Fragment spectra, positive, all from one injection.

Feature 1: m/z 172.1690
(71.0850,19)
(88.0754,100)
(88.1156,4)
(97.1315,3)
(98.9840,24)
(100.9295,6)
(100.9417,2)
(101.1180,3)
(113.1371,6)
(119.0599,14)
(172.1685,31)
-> C10H22NO+; most likely C10H21NO as [M+H]+. No structure assigned. Retention 1037 s.
Chance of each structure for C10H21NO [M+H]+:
- 0.35 Decanamide, CCCCCCCCCC(N)=O
- 0.65 none of these

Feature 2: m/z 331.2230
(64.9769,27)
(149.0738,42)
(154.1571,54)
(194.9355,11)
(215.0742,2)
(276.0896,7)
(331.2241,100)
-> No confident match or formula. Retention 1076 s.

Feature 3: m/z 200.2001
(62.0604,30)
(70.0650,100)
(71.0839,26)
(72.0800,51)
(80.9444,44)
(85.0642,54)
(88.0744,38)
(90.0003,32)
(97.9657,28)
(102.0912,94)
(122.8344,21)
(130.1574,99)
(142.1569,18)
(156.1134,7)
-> C12H26NO+; most likely C12H25NO as [M+H]+. No structure assigned. Retention 1114 s.
Chance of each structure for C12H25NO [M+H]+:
- 0.32 Dodecanamide, CCCCCCCCCCCC(N)=O
- 0.68 none of these

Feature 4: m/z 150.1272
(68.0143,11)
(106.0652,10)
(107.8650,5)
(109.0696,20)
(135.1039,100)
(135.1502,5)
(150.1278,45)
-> Ion formula C10H16N+; adduct and structure open. Retention 1118 s.

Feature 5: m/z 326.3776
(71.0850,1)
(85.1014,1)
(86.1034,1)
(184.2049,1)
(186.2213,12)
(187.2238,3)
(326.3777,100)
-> [M]+ of C22H48N: Didecyl-dimethylammonium, CCCCCCCCCC[N+](C)(C)CCCCCCCCCC, or an isomer much like it. Likely class: Organonitrogen compounds. Retention 1135 s.
Chance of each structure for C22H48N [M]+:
- 0.96 Didecyl-dimethylammonium, CCCCCCCCCC[N+](C)(C)CCCCCCCCCC
- 0.04 none of these

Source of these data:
Species: Homo sapiens
Mass spectrometer: 6540 Q-TOF LC/MS
Material: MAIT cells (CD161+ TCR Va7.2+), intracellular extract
Time: 16 h
Treatment: anti-CD3/CD28 antibodies
Data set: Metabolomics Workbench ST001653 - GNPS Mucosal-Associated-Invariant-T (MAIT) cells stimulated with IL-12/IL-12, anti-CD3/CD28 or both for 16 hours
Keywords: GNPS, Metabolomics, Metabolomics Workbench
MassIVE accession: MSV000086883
